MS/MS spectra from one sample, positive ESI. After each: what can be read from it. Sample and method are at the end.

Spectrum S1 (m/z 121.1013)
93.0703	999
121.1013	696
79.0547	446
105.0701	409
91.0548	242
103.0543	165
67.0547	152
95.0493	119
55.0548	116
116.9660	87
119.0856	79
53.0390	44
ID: The ion is C9H13+. (p = 1.00). It comes off at 3.7 min.
Peaks:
  53.0390: C4H5+ (loss of C5H8)
  55.0548: C4H7+ (loss of C5H6)
  67.0547: C5H7+ (loss of C4H6)
  79.0547: C6H7+ (loss of C3H6)
  91.0548: C7H7+ (loss of C2H6)
  93.0703: C7H9+ (loss of C2H4)
  105.0701: C8H9+ (loss of CH4)
  121.1013: C9H13+ precursor

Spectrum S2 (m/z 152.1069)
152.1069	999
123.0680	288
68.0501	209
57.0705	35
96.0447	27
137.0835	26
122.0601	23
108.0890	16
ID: C9H14NO+; most likely C9H13NO as [M+H]+. No structure assigned. (p = 0.95). It comes off at 3.6 min.
Peaks:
  57.0705: C4H9+ (loss of C5H5NO)
  68.0501: C4H6N+ (loss of C5H8O)
  96.0447: C5H6NO+ (loss of C4H8)
  122.0601: C7H8NO+ (loss of C2H6)
  123.0680: C7H9NO+•
  152.1069: C9H14NO+ precursor
Structure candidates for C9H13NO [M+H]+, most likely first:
  2-methyl-1-(1H-pyrrol-2-yl)butan-1-one, CCC(C)C(=O)c1ccc[nH]1: 10%
  2-methyl-1-(1H-pyrrol-3-yl)butan-1-one, CCC(C)C(=O)c1cc[nH]c1: 4%
  other: 86%

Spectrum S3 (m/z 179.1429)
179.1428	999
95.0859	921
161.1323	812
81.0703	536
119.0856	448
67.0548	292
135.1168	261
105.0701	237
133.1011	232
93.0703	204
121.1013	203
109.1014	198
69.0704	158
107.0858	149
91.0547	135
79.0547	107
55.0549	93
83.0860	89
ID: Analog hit: 10-Hydroxydecanoic acid | O=C(O)CCCCCCCCCO | [M+H-2H2O]+ | delta +26.0157 | +C2H2. Ion formula C12H19O+. Reads as C2H2 more (two carbons and a double bond). The link is tentative. It comes off at 3.8 min.
Peaks:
  55.0549: C4H7+
  67.0548: C5H7+
  69.0704: C5H9+
  79.0547: C6H7+
  81.0703: C6H9+ (loss of C6H10O)
  83.0860: C6H11+ (loss of C6H8O)
  91.0547: C7H7+ (loss of C5H12O)
  93.0703: C7H9+ (loss of C5H10O)
  95.0859: C7H11+ (loss of C5H8O)
  105.0701: C8H9+ (loss of C4H10O)
  107.0858: C8H11+ (loss of C4H8O)
  109.1014: C8H13+ (loss of C4H6O)
  119.0856: C9H11+ (loss of C3H8O)
  121.1013: C9H13+ (loss of C3H6O)
  133.1011: C10H13+ (loss of C2H6O)
  135.1168: C10H15+ (loss of C2H4O)
  161.1323: C12H17+ (loss of H2O)
  179.1428: C12H19O+ precursor

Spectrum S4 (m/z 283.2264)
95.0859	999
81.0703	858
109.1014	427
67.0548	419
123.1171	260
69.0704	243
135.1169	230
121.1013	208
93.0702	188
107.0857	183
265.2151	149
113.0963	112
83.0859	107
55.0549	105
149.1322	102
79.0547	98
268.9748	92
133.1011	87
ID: The ion is C17H31O3+. (p = 0.99). It comes off at 3.9 min.
Peaks:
  55.0549: C4H7+
  67.0548: C5H7+
  69.0704: C5H9+
  79.0547: C6H7+
  81.0703: C6H9+
  83.0859: C6H11+
  93.0702: C7H9+
  95.0859: C7H11+
  107.0857: C8H11+
  109.1014: C8H13+
  113.0963: C7H13O+
  121.1013: C9H13+
  123.1171: C9H15+
  133.1011: C10H13+
  135.1169: C10H15+
  149.1322: C11H17+

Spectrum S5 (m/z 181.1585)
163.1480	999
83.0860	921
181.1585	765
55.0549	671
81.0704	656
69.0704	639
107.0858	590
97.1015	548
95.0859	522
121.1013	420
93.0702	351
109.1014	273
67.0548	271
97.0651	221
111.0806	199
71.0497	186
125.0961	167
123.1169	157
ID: The ion is C12H21O+. (p = 1.00). It comes off at 3.9 min.
Peaks:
  55.0549: C4H7+
  67.0548: C5H7+
  69.0704: C5H9+
  71.0497: C4H7O+
  81.0704: C6H9+
  83.0860: C6H11+ (loss of C6H10O)
  93.0702: C7H9+ (loss of C5H12O)
  95.0859: C7H11+ (loss of C5H10O)
  97.0651: C6H9O+ (loss of C6H12)
  97.1015: C7H13+ (loss of C5H8O)
  107.0858: C8H11+ (loss of C4H10O)
  109.1014: C8H13+ (loss of C4H8O)
  111.0806: C7H11O+ (loss of C5H10)
  121.1013: C9H13+ (loss of C3H8O)
  123.1169: C9H15+ (loss of C3H6O)
  125.0961: C8H13O+ (loss of C4H8)
  163.1480: C12H19+ (loss of H2O)
  181.1585: C12H21O+ precursor

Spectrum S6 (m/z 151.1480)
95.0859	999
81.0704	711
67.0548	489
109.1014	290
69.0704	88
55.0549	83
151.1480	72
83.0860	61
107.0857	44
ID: The ion is C11H19+. (p = 1.00). It comes off at 3.8 min.
Peaks:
  55.0549: C4H7+ (loss of C7H12)
  67.0548: C5H7+ (loss of C6H12)
  69.0704: C5H9+ (loss of C6H10)
  81.0704: C6H9+ (loss of C5H10)
  83.0860: C6H11+ (loss of C5H8)
  95.0859: C7H11+ (loss of C4H8)
  107.0857: C8H11+ (loss of C3H8)
  109.1014: C8H13+ (loss of C3H6)
  151.1480: C11H19+ precursor

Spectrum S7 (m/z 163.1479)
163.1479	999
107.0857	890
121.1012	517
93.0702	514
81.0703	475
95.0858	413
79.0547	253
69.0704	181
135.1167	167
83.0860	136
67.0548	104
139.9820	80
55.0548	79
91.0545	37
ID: The ion is C12H19+. Possibly formed in the source. (p = 1.00). It comes off at 3.9 min.
Peaks:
  55.0548: C4H7+
  67.0548: C5H7+ (loss of C7H12)
  69.0704: C5H9+ (loss of C7H10)
  79.0547: C6H7+ (loss of C6H12)
  81.0703: C6H9+ (loss of C6H10)
  83.0860: C6H11+ (loss of C6H8)
  91.0545: C7H7+ (loss of C5H12)
  93.0702: C7H9+ (loss of C5H10)
  95.0858: C7H11+ (loss of C5H8)
  107.0857: C8H11+ (loss of C4H8)
  121.1012: C9H13+ (loss of C3H6)
  135.1167: C10H15+ (loss of C2H4)
  163.1479: C12H19+ precursor

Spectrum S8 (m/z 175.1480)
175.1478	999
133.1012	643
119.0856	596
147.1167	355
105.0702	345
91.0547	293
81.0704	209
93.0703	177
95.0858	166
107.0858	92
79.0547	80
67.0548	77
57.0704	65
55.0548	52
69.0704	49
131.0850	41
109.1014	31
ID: The ion is C13H19+. (p = 1.00). It comes off at 4.0 min.
Peaks:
  55.0548: C4H7+
  57.0704: C4H9+
  67.0548: C5H7+
  69.0704: C5H9+
  79.0547: C6H7+ (loss of C7H12)
  81.0704: C6H9+ (loss of C7H10)
  91.0547: C7H7+ (loss of C6H12)
  93.0703: C7H9+ (loss of C6H10)
  95.0858: C7H11+ (loss of C6H8)
  105.0702: C8H9+ (loss of C5H10)
  107.0858: C8H11+ (loss of C5H8)
  109.1014: C8H13+ (loss of C5H6)
  119.0856: C9H11+ (loss of C4H8)
  131.0850: C10H11+ (loss of C3H8)
  133.1012: C10H13+ (loss of C3H6)
  147.1167: C11H15+ (loss of C2H4)
  175.1478: C13H19+ precursor

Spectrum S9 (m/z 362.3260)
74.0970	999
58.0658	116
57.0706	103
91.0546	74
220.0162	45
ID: The ion is C20H44NO4+. (p = 0.98). It comes off at 3.8 min.
Peaks:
  57.0706: C4H9+
  58.0658: C3H8N+
  74.0970: C4H12N+
  91.0546: C7H7+

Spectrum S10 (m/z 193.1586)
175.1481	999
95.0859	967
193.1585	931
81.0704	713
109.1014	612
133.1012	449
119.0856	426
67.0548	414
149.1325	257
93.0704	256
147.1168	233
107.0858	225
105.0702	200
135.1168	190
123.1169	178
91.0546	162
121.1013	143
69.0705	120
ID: The ion is C13H21O+. (p = 1.00). It comes off at 4.0 min.
Peaks:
  67.0548: C5H7+
  69.0705: C5H9+
  81.0704: C6H9+
  91.0546: C7H7+
  93.0704: C7H9+
  95.0859: C7H11+ (loss of C6H10O)
  105.0702: C8H9+ (loss of C5H12O)
  107.0858: C8H11+ (loss of C5H10O)
  109.1014: C8H13+ (loss of C5H8O)
  119.0856: C9H11+ (loss of C4H10O)
  121.1013: C9H13+ (loss of C4H8O)
  123.1169: C9H15+ (loss of C4H6O)
  133.1012: C10H13+ (loss of C3H8O)
  135.1168: C10H15+ (loss of C3H6O)
  147.1168: C11H15+ (loss of C2H6O)
  149.1325: C11H17+ (loss of C2H4O)
  175.1481: C13H19+ (loss of H2O)
  193.1585: C13H21O+ precursor

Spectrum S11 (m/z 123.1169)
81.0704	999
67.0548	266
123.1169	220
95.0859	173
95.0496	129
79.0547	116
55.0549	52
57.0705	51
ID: The ion is C9H15+. (p = 1.00). It comes off at 3.6 min.
Peaks:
  55.0549: C4H7+ (loss of C5H8)
  57.0705: C4H9+ (loss of C5H6)
  67.0548: C5H7+ (loss of C4H8)
  79.0547: C6H7+ (loss of C3H8)
  81.0704: C6H9+ (loss of C3H6)
  95.0859: C7H11+ (loss of C2H4)
  123.1169: C9H15+ precursor

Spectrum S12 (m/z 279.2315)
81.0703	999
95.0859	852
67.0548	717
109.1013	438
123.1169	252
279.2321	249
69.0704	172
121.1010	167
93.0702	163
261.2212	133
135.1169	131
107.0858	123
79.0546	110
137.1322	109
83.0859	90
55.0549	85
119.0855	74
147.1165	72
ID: The ion is C18H31O2+. Likely class: Fatty Acyls. (p = 1.00). It comes off at 3.7 min.
Peaks:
  55.0549: C4H7+
  67.0548: C5H7+
  69.0704: C5H9+
  79.0546: C6H7+
  81.0703: C6H9+
  83.0859: C6H11+
  93.0702: C7H9+
  95.0859: C7H11+
  107.0858: C8H11+
  109.1013: C8H13+
  119.0855: C9H11+
  121.1010: C9H13+
  123.1169: C9H15+
  135.1169: C10H15+
  137.1322: C10H17+
  147.1165: C11H15+
  261.2212: C18H29O+ (loss of H2O)
  279.2321: C18H31O2+ precursor

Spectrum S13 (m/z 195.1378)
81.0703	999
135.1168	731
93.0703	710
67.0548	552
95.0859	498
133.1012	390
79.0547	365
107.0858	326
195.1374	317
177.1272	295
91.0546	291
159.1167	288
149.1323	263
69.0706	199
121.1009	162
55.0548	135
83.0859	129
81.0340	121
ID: The ion is C12H19O2+. (p = 1.00). It comes off at 3.7 min.
Peaks:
  55.0548: C4H7+
  67.0548: C5H7+
  69.0706: C5H9+
  79.0547: C6H7+
  81.0340: C5H5O+
  81.0703: C6H9+
  83.0859: C6H11+
  91.0546: C7H7+
  93.0703: C7H9+
  95.0859: C7H11+
  107.0858: C8H11+ (loss of C4H8O2)
  121.1009: C9H13+ (loss of C3H6O2)
  133.1012: C10H13+ (loss of C2H6O2)
  135.1168: C10H15+ (loss of C2H4O2)
  149.1323: C11H17+ (loss of CH2O2)
  159.1167: C12H15+ (loss of 2 H2O)
  177.1272: C12H17O+ (loss of H2O)
  195.1374: C12H19O2+ precursor

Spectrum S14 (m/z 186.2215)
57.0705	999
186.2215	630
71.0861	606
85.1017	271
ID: The ion is C12H28N+. Likely class: Organonitrogen compounds. (p = 1.00). It comes off at 3.8 min.
Peaks:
  57.0705: C4H9+
  71.0861: C5H11+
  85.1017: C6H13+
  186.2215: C12H28N+ precursor

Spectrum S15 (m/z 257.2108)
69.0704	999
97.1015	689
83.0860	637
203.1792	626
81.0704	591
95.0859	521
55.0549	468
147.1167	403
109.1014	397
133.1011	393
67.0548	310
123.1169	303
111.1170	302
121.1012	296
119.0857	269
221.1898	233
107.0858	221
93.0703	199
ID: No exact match. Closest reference: 16-hydroxypalmitic acid, O=C(O)CCCCCCCCCCCCCCCO ([M+H]+ 273.2424), shifted by -16.0313 (-CH4). So [M+H]+ of C15H28O3. The link is tentative. It comes off at 3.6 min.
Peaks:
  55.0549: C4H7+
  67.0548: C5H7+
  69.0704: C5H9+
  81.0704: C6H9+
  83.0860: C6H11+
  93.0703: C7H9+
  95.0859: C7H11+
  97.1015: C7H13+
  107.0858: C8H11+
  109.1014: C8H13+
  111.1170: C8H15+
  119.0857: C9H11+
  121.1012: C9H13+
  123.1169: C9H15+
  133.1011: C10H13+
  203.1792: C15H23+ (loss of 3 H2O)
  221.1898: C15H25O+ (loss of 2 H2O)

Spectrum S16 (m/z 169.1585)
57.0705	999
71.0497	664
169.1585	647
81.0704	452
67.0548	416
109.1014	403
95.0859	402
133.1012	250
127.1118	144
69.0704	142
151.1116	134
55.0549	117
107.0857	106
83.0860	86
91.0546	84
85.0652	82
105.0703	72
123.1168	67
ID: The ion is C11H21O+. Possibly formed in the source. (p = 1.00). It comes off at 4.0 min.
Peaks:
  55.0549: C4H7+
  57.0705: C4H9+
  67.0548: C5H7+
  69.0704: C5H9+
  71.0497: C4H7O+ (loss of C7H14)
  81.0704: C6H9+ (loss of C5H12O)
  83.0860: C6H11+ (loss of C5H10O)
  85.0652: C5H9O+ (loss of C6H12)
  95.0859: C7H11+ (loss of C4H10O)
  107.0857: C8H11+ (loss of C3H10O)
  109.1014: C8H13+ (loss of C3H8O)
  123.1168: C9H15+ (loss of C2H6O)
  127.1118: C8H15O+ (loss of C3H6)
  169.1585: C11H21O+ precursor

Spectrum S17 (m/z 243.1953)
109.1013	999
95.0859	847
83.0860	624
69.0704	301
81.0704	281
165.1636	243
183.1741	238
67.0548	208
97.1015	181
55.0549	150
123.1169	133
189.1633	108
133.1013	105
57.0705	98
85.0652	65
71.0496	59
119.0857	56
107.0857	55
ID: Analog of FA 18:2;O; mass difference -54.0470, -C4H6. Ion C14H27O3+, neutral C14H26O3. The link is tentative. It comes off at 3.7 min.
Peaks:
  55.0549: C4H7+
  57.0705: C4H9+
  67.0548: C5H7+
  69.0704: C5H9+
  71.0496: C4H7O+
  81.0704: C6H9+
  83.0860: C6H11+
  85.0652: C5H9O+
  95.0859: C7H11+
  97.1015: C7H13+
  107.0857: C8H11+
  109.1013: C8H13+
  119.0857: C9H11+
  123.1169: C9H15+
  133.1013: C10H13+
  189.1633: C14H21+ (loss of 3 H2O)

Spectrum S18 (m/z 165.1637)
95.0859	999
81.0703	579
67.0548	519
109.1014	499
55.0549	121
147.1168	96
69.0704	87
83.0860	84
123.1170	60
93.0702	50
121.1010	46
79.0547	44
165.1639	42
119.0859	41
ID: The ion is C12H21+. (p = 1.00) Possibly an in-source product of S17. It comes off at 3.7 min.
Peaks:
  55.0549: C4H7+
  67.0548: C5H7+ (loss of C7H14)
  69.0704: C5H9+ (loss of C7H12)
  79.0547: C6H7+ (loss of C6H14)
  81.0703: C6H9+ (loss of C6H12)
  83.0860: C6H11+ (loss of C6H10)
  93.0702: C7H9+ (loss of C5H12)
  95.0859: C7H11+ (loss of C5H10)
  109.1014: C8H13+ (loss of C4H8)
  121.1010: C9H13+ (loss of C3H8)
  123.1170: C9H15+ (loss of C3H6)
  165.1639: C12H21+ precursor

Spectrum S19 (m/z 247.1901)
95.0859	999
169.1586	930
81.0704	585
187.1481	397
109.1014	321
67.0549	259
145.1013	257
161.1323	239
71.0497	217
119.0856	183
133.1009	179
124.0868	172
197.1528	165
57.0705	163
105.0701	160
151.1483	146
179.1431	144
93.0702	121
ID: C13H27O4+; most likely C13H26O4 as [M+H]+. No structure assigned. (p = 0.97). It comes off at 4.0 min.
Peaks:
  57.0705: C4H9+
  67.0549: C5H7+
  71.0497: C4H7O+
  81.0704: C6H9+
  93.0702: C7H9+
  95.0859: C7H11+
  105.0701: C8H9+
  109.1014: C8H13+
  119.0856: C9H11+
  133.1009: C10H13+
  145.1013: C11H13+
  151.1483: C11H19+ (loss of C2H8O4)
  161.1323: C12H17+ (loss of CH10O4)
  169.1586: C11H21O+ (loss of C2H6O3)
  179.1431: C12H19O+ (loss of CH8O3)

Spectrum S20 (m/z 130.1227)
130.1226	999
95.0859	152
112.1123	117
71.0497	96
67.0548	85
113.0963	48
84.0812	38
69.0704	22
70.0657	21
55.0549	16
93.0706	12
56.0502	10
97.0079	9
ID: The ion is C7H16NO+. (p = 0.99). It comes off at 3.7 min.
Peaks:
  55.0549: C4H7+ (loss of C3H9NO)
  56.0502: C3H6N+ (loss of C4H10O)
  67.0548: C5H7+ (loss of C2H9NO)
  69.0704: C5H9+ (loss of C2H7NO)
  70.0657: C4H8N+ (loss of C3H8O)
  71.0497: C4H7O+ (loss of C3H9N)
  84.0812: C5H10N+ (loss of C2H6O)
  95.0859: C7H11+ (loss of H2O + NH3)
  112.1123: C7H14N+ (loss of H2O)
  113.0963: C7H13O+ (loss of NH3)
  130.1226: C7H16NO+ precursor

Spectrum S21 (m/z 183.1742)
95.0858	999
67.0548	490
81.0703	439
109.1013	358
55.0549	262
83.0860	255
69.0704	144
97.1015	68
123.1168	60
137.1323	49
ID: The ion is C12H23O+. (p = 1.00) May be an in-source fragment of S17. It comes off at 3.7 min.
Peaks:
  55.0549: C4H7+
  67.0548: C5H7+
  69.0704: C5H9+
  81.0703: C6H9+
  83.0860: C6H11+
  95.0858: C7H11+ (loss of C5H12O)
  97.1015: C7H13+ (loss of C5H10O)
  109.1013: C8H13+ (loss of C4H10O)
  123.1168: C9H15+ (loss of C3H8O)
  137.1323: C10H17+ (loss of C2H6O)

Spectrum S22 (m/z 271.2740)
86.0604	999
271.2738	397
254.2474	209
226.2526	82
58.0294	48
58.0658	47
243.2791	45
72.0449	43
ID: The ion is C16H35N2O+. (p = 0.99). It comes off at 3.8 min.
Peaks:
  58.0294: C2H4NO+
  58.0658: C3H8N+
  72.0449: C3H6NO+
  86.0604: C4H8NO+
  226.2526: C15H32N+ (loss of CH3NO)
  243.2791: C15H35N2+ (loss of CO)
  271.2738: C16H35N2O+ precursor

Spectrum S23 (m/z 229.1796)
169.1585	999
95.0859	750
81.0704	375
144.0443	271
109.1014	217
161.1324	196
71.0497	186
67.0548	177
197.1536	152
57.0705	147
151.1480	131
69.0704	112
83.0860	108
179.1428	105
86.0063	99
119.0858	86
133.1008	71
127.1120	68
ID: C13H25O3+; most likely C13H24O3 as [M+H]+. No structure assigned. (p = 0.96). It comes off at 4.0 min.
Peaks:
  57.0705: C4H9+
  67.0548: C5H7+
  69.0704: C5H9+
  71.0497: C4H7O+
  81.0704: C6H9+
  83.0860: C6H11+
  95.0859: C7H11+
  109.1014: C8H13+
  119.0858: C9H11+
  127.1120: C8H15O+
  133.1008: C10H13+ (loss of C3H12O3)
  151.1480: C11H19+ (loss of C2H6O3)
  161.1324: C12H17+ (loss of CH8O3)
  169.1585: C11H21O+ (loss of C2H4O2)
  179.1428: C12H19O+ (loss of CH6O2)
  197.1536: C12H21O2+ (loss of CH4O)
Structure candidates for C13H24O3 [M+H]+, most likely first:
  Methyl 5-oxododecanoate, CCCCCCCC(=O)CCCC(=O)OC: 29%
  methyl 8-oxododecanoate, CCCCC(=O)CCCCCCC(=O)OC: 4%
  other: 67%

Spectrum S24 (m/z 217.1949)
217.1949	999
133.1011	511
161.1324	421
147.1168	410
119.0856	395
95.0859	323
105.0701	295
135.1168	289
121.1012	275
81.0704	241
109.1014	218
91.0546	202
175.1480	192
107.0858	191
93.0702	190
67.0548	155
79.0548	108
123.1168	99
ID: The ion is C16H25+. (p = 1.00). It comes off at 3.9 min.
Peaks:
  67.0548: C5H7+
  79.0548: C6H7+
  81.0704: C6H9+
  91.0546: C7H7+
  93.0702: C7H9+
  95.0859: C7H11+
  105.0701: C8H9+
  107.0858: C8H11+
  109.1014: C8H13+
  119.0856: C9H11+ (loss of C7H14)
  121.1012: C9H13+ (loss of C7H12)
  123.1168: C9H15+ (loss of C7H10)
  133.1011: C10H13+ (loss of C6H12)
  135.1168: C10H15+ (loss of C6H10)
  147.1168: C11H15+ (loss of C5H10)
  161.1324: C12H17+ (loss of C4H8)
  175.1480: C13H19+ (loss of C3H6)
  217.1949: C16H25+ precursor

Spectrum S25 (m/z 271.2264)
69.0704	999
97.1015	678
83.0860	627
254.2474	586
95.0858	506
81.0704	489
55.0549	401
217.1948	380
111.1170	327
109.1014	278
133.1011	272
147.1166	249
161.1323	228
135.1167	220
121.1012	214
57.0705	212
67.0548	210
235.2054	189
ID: The ion is C16H31O3+. (p = 0.99). It comes off at 3.9 min.
Peaks:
  55.0549: C4H7+
  57.0705: C4H9+
  67.0548: C5H7+
  69.0704: C5H9+
  81.0704: C6H9+
  83.0860: C6H11+
  95.0858: C7H11+
  97.1015: C7H13+
  109.1014: C8H13+
  111.1170: C8H15+
  121.1012: C9H13+
  133.1011: C10H13+
  135.1167: C10H15+
  147.1166: C11H15+
  217.1948: C16H25+ (loss of 3 H2O)
  235.2054: C16H27O+ (loss of 2 H2O)

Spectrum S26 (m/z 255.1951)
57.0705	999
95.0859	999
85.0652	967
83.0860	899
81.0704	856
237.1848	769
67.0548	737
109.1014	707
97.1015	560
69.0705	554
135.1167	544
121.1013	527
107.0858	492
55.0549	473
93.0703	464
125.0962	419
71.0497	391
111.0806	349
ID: The ion is C15H27O3+. (p = 0.99). It comes off at 3.9 min.
Peaks:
  55.0549: C4H7+
  57.0705: C4H9+
  67.0548: C5H7+
  69.0705: C5H9+
  71.0497: C4H7O+
  81.0704: C6H9+
  83.0860: C6H11+
  85.0652: C5H9O+
  93.0703: C7H9+
  95.0859: C7H11+
  97.1015: C7H13+
  107.0858: C8H11+
  109.1014: C8H13+
  111.0806: C7H11O+
  121.1013: C9H13+
  125.0962: C8H13O+
  135.1167: C10H15+
  237.1848: C15H25O2+ (loss of H2O)

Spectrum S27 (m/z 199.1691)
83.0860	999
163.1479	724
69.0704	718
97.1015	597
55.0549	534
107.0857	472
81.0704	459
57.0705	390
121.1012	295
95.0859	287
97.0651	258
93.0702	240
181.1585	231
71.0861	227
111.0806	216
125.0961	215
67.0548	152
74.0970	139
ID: The ion is C12H23O2+. (p = 1.00). It comes off at 3.9 min.
Peaks:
  55.0549: C4H7+
  57.0705: C4H9+
  67.0548: C5H7+
  69.0704: C5H9+
  71.0861: C5H11+
  81.0704: C6H9+
  83.0860: C6H11+
  93.0702: C7H9+
  95.0859: C7H11+
  97.0651: C6H9O+
  97.1015: C7H13+
  107.0857: C8H11+ (loss of C4H12O2)
  111.0806: C7H11O+ (loss of C5H12O)
  121.1012: C9H13+ (loss of C3H10O2)
  125.0961: C8H13O+ (loss of C4H10O)
  163.1479: C12H19+ (loss of 2 H2O)
  181.1585: C12H21O+ (loss of H2O)
Structure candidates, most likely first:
  5-Dodecanolide, CCCCCCCC1CCCC(=O)O1 as [M+H]+: 30%
  3-hydroxylauric acid, CCCCCCCCCC(O)CC(=O)O as [M+H-H2O]+: 3%
  other: 67%

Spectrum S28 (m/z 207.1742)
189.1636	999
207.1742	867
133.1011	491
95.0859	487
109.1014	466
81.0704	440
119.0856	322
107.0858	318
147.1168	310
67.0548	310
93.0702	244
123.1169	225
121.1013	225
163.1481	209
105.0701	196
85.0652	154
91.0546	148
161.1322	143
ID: The ion is C14H23O+. (p = 1.00). It comes off at 3.6 min.
Peaks:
  67.0548: C5H7+
  81.0704: C6H9+
  85.0652: C5H9O+
  91.0546: C7H7+
  93.0702: C7H9+
  95.0859: C7H11+
  105.0701: C8H9+
  107.0858: C8H11+
  109.1014: C8H13+ (loss of C6H10O)
  119.0856: C9H11+ (loss of C5H12O)
  121.1013: C9H13+ (loss of C5H10O)
  123.1169: C9H15+ (loss of C5H8O)
  133.1011: C10H13+ (loss of C4H10O)
  147.1168: C11H15+ (loss of C3H8O)
  161.1322: C12H17+ (loss of C2H6O)
  163.1481: C12H19+ (loss of C2H4O)
  189.1636: C14H21+ (loss of H2O)
  207.1742: C14H23O+ precursor

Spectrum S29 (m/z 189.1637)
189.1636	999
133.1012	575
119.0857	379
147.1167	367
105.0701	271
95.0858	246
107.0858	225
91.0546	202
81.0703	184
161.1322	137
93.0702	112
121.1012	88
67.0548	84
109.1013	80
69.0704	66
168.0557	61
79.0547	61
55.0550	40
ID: The ion is C14H21+. (p = 1.00) Possibly an in-source product of S28. It comes off at 3.6 min.
Peaks:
  55.0550: C4H7+
  67.0548: C5H7+
  69.0704: C5H9+
  79.0547: C6H7+
  81.0703: C6H9+
  91.0546: C7H7+ (loss of C7H14)
  93.0702: C7H9+ (loss of C7H12)
  95.0858: C7H11+ (loss of C7H10)
  105.0701: C8H9+ (loss of C6H12)
  107.0858: C8H11+ (loss of C6H10)
  109.1013: C8H13+ (loss of C6H8)
  119.0857: C9H11+ (loss of C5H10)
  121.1012: C9H13+ (loss of C5H8)
  133.1012: C10H13+ (loss of C4H8)
  147.1167: C11H15+ (loss of C3H6)
  161.1322: C12H17+ (loss of C2H4)
  189.1636: C14H21+ precursor

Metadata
Sample origin: Streptomyces sp.
MS platform: Q Exactive HF
Title: Tuebingen Natural Product discover Class
Keywords: Natural compounds, Streptomyces
